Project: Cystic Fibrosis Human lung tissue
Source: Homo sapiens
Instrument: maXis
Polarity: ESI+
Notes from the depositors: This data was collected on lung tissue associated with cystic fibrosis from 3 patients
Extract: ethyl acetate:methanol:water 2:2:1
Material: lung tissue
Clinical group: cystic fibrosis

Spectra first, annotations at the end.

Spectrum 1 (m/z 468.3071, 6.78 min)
184.0730 = 100%, 185.0745 = 7%, 262.9154 = 4%, 450.2994 = 5% C22H45NO6P+ (H2O lost), 468.3076 = 33% C22H47NO7P+ precursor
Spectrum 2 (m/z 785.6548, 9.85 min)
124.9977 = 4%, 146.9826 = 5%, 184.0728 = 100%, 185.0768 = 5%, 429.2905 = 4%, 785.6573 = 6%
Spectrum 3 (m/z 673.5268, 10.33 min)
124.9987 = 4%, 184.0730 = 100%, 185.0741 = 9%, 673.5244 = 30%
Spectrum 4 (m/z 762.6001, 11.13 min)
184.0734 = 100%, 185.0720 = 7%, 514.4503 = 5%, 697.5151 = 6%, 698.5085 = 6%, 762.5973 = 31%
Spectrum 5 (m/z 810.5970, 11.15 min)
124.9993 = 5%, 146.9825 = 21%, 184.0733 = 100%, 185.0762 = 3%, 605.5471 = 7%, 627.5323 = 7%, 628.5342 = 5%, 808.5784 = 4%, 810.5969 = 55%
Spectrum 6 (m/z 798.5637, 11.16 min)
146.9815 = 6%, 184.0735 = 100%, 185.0766 = 9%, 496.3456 = 4%, 613.4771 = 4% C32H70O8P+, 737.5571 = 4%, 780.5515 = 12% C44H79NO8P+ (H2O lost), 781.5615 = 14% C44H80NO8P+•, 782.5645 = 6%, 794.5881 = 4%, 795.6038 = 4%, 796.5465 = 10%, 796.6125 = 14%, 798.5625 = 15% C44H81NO9P+ precursor
Spectrum 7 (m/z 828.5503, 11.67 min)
124.9971 = 8%, 184.0737 = 100%, 185.0737 = 7%, 361.2730 = 6% C23H37O3+, 824.6411 = 4%, 826.6613 = 5%, 828.5534 = 28% C48H79NO8P+ precursor
Spectrum 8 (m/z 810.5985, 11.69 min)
125.0016 = 4%, 146.9812 = 8%, 184.0736 = 100%, 185.0755 = 5%, 311.2538 = 7% C17H36NaO3+, 337.2745 = 12% C21H37O3+, 339.2881 = 12%, 340.2894 = 5%, 359.2580 = 9%, 361.2747 = 9% C23H37O3+, 387.2866 = 4%, 759.5005 = 5%, 777.5015 = 4%, 810.6029 = 8% C44H86NNaO8P+ precursor
Spectrum 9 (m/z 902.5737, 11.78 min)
109.1021 = 3%, 147.1158 = 4% C11H15+, 203.1774 = 5%, 247.2426 = 4%, 283.0183 = 5%, 286.9891 = 5%, 339.2877 = 22% C21H39O3+, 340.2899 = 10%, 625.5169 = 100%, 626.5194 = 45%, 627.5225 = 13%
Spectrum 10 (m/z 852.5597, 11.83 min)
95.0834 = 5%, 109.1000 = 4% C8H13+, 123.1183 = 4%, 135.1142 = 4%, 184.0739 = 25%, 239.2354 = 4%, 263.2337 = 4%, 283.0173 = 8%, 313.2733 = 6% C19H37O3+, 575.5025 = 100% C37H67O4+, 576.5056 = 39%, 577.5129 = 9%, 835.5342 = 5% C43H80O13P+ (NH3 lost), 850.6713 = 6%
Spectrum 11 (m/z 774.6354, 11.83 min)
146.9809 = 7%, 166.0637 = 8% C5H13NO3P+, 184.0740 = 100%, 185.0766 = 9%, 186.0768 = 3%, 313.2763 = 6%, 335.2632 = 5%, 337.2740 = 6% C21H37O3+, 339.2797 = 4%, 593.4534 = 3%, 772.5350 = 7%, 772.6214 = 8%, 774.6293 = 30% C44H89NO7P+ precursor
Spectrum 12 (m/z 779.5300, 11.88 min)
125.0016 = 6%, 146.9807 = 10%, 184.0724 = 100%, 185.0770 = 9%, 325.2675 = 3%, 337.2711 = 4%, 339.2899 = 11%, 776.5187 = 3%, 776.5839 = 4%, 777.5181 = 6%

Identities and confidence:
1 (468.3071): The ion is C22H47NO7P+. Likely class: Glycerophospholipids. Estimated probability 1.00.
2 (785.6548): Lipid SM 40:2;O2 (C45H89N2O6P, [M+H]+); chains and positions are not fixed.
3 (673.5268): C37H74N2O6P+; most likely C37H73N2O6P as [M+H]+. No structure assigned. Likely class: Sphingolipids. Estimated probability 0.97.
4 (762.6001): Lipid: PC 34:0 (C42H84NO8P, [M+H]+). Only the total of carbons and double bonds is known.
5 (810.5970): The ion is C44H86NNaO8P+. Estimated probability 0.95.
6 (798.5637): Lipid PC 36:4;O (C44H80NO9P, [M+H]+); chains and positions are not fixed. Estimated probability 0.91.
7 (828.5503): Lipid: PC 40:9 (C48H78NO8P, [M+H]+). Only the total of carbons and double bonds is known.
8 (810.5985): The ion is C44H86NNaO8P+. Likely class: Glycerophospholipids. This ion alone may not settle the call.
9 (902.5737): PI 38:5, C47H81O13P, [M+NH4]+; phosphatidylinositol by its class-specific fragments.
10 (852.5597): Fragments are those of a phosphatidylinositol. Mass fits PI 34:2, C43H79O13P, as [M+NH4]+. Only the total of carbons and double bonds is known.
11 (774.6354): C44H89NO7P+; most likely C44H88NO7P as [M+H]+. No structure assigned.
12 (779.5300): Unassigned.
